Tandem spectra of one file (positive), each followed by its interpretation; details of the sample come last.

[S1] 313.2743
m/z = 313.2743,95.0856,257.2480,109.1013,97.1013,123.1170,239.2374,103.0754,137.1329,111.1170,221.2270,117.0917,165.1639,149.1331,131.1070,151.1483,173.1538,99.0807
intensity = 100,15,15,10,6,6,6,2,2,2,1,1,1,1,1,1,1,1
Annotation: Ion formula C19H37O3+; adduct and structure open. Likely class: Glycerolipids. (p = 1.00). Elutes at 1465 s.

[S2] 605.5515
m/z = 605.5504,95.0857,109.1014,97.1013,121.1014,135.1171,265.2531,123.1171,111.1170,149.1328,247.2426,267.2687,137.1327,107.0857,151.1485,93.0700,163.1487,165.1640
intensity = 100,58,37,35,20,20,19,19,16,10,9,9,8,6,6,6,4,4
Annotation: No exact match. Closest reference: DG 34:1 ([M+H-H2O]+ 577.5190), shifted by +28.0313 (+C2H4). That gives C39H73O4+. The link is tentative. Elutes at 1467 s.

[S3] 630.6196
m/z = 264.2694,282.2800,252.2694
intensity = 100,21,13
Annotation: C42H80NO2+; most likely C42H81NO3 as [M+H-H2O]+. No structure assigned. Likely class: Sphingolipids. (p = 1.00). Elutes at 1476 s.

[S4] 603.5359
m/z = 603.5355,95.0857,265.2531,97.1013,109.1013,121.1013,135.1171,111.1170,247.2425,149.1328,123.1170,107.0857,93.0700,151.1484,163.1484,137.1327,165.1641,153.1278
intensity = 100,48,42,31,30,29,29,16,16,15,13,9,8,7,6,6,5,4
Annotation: Ion formula C39H71O4+; adduct and structure open. Likely class: Glycerolipids. (p = 1.00). Elutes at 1534 s.

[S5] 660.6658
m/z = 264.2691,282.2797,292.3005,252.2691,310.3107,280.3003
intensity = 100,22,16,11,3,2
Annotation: Lipid: Cer 18:1;O2/26:0 (C44H87NO3, [M+H-H2O]+). Elutes at 1573 s.

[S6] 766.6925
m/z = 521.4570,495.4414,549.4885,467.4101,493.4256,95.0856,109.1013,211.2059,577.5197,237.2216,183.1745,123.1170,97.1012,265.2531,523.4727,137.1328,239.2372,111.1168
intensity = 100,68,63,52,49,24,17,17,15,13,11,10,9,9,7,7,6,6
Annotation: Lipid: TG 44:1 (C47H88O6, [M+NH4]+). Only the total of carbons and double bonds is known. Elutes at 1603 s.

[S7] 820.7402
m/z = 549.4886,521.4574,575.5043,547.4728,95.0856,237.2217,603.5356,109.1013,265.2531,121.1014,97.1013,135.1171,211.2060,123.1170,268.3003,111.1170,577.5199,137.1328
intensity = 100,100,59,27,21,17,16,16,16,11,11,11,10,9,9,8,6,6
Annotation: Lipid: TG 48:2 (C51H94O6, [M+NH4]+). Elutes at 1636 s.

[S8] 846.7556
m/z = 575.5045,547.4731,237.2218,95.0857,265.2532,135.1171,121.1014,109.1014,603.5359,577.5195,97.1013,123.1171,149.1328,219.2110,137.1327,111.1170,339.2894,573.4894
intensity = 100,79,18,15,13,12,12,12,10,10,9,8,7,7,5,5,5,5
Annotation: triacylglycerol; TG 50:3; C53H96O6; [M+NH4]+. Elutes at 1638 s.

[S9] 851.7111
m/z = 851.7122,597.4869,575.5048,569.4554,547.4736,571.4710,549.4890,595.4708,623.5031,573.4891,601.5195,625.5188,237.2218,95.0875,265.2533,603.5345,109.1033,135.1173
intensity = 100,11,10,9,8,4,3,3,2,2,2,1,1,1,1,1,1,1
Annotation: C53H96NaO6+; most likely C53H96O6 as [M+Na]+. No structure assigned. Likely class: Glycerolipids. (p = 0.97). Elutes at 1642 s.

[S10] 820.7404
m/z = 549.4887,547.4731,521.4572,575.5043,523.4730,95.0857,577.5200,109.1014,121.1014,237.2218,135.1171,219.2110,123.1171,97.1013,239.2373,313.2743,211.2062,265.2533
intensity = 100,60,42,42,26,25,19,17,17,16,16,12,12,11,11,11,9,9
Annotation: Lipid: TG 48:2 (C51H94O6, [M+NH4]+). Only the total of carbons and double bonds is known. Elutes at 1644 s.

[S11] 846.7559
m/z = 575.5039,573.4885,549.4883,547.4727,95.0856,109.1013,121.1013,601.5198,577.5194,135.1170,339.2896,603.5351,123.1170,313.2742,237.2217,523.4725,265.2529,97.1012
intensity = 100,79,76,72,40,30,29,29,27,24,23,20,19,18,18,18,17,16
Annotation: Level 3: TG 50:3 | C53H96O6 | [M+NH4]+. Elutes at 1649 s.

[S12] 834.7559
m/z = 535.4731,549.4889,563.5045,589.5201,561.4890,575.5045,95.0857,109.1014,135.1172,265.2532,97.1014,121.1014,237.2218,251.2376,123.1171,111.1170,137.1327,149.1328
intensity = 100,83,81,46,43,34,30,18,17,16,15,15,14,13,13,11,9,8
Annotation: Lipid: TG 49:2 (C52H96O6, [M+NH4]+). Sum composition; the individual chains are not resolved. Elutes at 1652 s.

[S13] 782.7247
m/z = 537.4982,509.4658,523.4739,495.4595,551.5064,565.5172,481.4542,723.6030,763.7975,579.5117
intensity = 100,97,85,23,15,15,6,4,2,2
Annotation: Lipid: TG 45:0 (C48H92O6, [M+NH4]+). Elutes at 1654 s.

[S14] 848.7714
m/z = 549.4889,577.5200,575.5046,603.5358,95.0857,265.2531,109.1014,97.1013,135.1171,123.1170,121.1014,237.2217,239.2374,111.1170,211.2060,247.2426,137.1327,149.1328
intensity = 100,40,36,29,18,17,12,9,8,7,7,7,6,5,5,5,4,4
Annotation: Level 3: TG 50:2 | C53H98O6 | [M+NH4]+. Elutes at 1664 s.

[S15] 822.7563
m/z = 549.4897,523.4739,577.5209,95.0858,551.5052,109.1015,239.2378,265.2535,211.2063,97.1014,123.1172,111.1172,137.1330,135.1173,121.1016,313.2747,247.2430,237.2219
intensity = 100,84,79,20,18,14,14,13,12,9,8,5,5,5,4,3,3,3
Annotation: [M+NH4]+ of TG 48:1, C51H96O6 (rule-based lipid annotation). Elutes at 1665 s.

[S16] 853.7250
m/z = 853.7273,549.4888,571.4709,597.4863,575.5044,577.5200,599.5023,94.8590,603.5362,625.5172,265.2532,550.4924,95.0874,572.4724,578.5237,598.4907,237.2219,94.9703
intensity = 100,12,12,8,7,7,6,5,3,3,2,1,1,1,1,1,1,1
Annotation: Tentative composition C53H98NaO6+. Elutes at 1669 s.

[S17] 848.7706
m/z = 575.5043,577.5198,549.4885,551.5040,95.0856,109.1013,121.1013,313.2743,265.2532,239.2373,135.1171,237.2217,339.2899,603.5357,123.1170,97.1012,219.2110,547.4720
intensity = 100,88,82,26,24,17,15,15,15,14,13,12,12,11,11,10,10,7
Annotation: triacylglycerol; TG 50:2; C53H98O6; [M+NH4]+. Elutes at 1674 s.

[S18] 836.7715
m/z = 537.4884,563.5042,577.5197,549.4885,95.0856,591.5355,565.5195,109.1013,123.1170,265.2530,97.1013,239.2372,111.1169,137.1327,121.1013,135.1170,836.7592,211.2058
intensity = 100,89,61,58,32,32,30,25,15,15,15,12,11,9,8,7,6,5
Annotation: [M+NH4]+ of TG 49:1, C52H98O6 (rule-based lipid annotation). Elutes at 1676 s.

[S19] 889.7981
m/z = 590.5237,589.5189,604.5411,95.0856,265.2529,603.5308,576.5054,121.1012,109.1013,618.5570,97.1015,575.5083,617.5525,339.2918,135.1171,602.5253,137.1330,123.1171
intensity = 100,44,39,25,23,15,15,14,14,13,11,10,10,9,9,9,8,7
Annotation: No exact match. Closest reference: TG 53:3 ([M+NH4]+ 888.8015), shifted by +0.9952 (+N -CH). Ion C55H105N2O6+, neutral C55H101NO6. The formula is firmer than the structure. Elutes at 1676 s.

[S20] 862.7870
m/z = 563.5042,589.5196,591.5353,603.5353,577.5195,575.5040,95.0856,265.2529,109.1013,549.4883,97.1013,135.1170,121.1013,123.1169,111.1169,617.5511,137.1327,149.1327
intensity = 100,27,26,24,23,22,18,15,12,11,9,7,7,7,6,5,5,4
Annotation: Level 3: TG 51:2 | C54H100O6 | [M+NH4]+. Elutes at 1677 s.

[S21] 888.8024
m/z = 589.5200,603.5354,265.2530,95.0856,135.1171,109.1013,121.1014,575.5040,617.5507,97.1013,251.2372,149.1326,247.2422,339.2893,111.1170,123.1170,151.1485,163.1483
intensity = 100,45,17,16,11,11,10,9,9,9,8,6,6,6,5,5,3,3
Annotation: triacylglycerol; TG 53:3; C56H102O6; [M+NH4]+. Elutes at 1679 s.

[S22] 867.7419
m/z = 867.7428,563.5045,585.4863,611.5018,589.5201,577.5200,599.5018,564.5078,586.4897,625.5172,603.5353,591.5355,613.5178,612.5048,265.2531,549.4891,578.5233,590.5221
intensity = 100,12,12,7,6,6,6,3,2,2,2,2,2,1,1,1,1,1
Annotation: C54H100NaO6+; most likely C54H100O6 as [M+Na]+. No structure assigned. Likely class: Glycerolipids. (p = 0.97). Elutes at 1680 s.

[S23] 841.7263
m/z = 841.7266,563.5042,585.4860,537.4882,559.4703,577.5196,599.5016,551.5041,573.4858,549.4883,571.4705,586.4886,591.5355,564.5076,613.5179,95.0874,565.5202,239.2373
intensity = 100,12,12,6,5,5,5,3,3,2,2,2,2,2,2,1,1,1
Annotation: C52H98NaO6+; most likely C52H98O6 as [M+Na]+. No structure assigned. Likely class: Glycerolipids. (p = 0.94). Elutes at 1682 s.

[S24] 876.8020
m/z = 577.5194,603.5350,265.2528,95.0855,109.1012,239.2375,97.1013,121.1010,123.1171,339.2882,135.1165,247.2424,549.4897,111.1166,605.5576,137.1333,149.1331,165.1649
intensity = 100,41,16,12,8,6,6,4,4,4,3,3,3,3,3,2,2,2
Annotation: [M+NH4]+ of TG 52:2, C55H102O6 (rule-based lipid annotation). Elutes at 1690 s.

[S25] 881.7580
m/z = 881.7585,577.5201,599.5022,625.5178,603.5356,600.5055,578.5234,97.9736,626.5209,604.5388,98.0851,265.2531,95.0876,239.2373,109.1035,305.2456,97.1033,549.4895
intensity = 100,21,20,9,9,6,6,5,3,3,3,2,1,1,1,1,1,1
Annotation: C55H102NaO6+; most likely C55H102O6 as [M+Na]+. No structure assigned. Likely class: Glycerolipids. (p = 0.93). Elutes at 1691 s.

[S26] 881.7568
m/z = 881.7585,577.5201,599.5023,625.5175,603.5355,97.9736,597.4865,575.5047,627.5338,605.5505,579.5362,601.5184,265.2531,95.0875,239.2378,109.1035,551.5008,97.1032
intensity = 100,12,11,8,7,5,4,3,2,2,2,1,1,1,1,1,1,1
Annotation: C55H102NaO6+; most likely C55H102O6 as [M+Na]+. No structure assigned. (p = 0.94). Elutes at 1701 s.

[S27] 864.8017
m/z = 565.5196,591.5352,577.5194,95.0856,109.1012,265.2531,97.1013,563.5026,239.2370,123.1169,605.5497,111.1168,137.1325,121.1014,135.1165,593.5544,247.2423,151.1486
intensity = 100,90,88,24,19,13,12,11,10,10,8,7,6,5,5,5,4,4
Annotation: [M+NH4]+ of TG 51:1, C54H102O6 (rule-based lipid annotation). Only the total of carbons and double bonds is known. Elutes at 1702 s.

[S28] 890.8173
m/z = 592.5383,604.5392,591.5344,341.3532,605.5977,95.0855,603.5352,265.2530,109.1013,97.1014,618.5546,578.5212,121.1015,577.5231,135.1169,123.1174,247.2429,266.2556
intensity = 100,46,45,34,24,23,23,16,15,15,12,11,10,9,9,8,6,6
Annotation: Level 3: TG 53:2 | C56H104O6 | [M+NH4]+. Elutes at 1703 s.

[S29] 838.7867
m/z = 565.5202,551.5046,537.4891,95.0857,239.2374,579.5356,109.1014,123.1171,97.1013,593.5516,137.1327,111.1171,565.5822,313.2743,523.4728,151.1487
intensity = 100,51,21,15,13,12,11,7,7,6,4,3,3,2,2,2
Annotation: Level 3: TG 49:0 | C52H100O6 | [M+NH4]+. Sum composition; the individual chains are not resolved. Elutes at 1705 s.

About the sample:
Source: Homo sapiens
Mass spectrometer: LTQ Orbitrap Velos
Sample: strain: HEK293T; time: 48 h; treatment: empty vector control (PLVX); material: cells
Study: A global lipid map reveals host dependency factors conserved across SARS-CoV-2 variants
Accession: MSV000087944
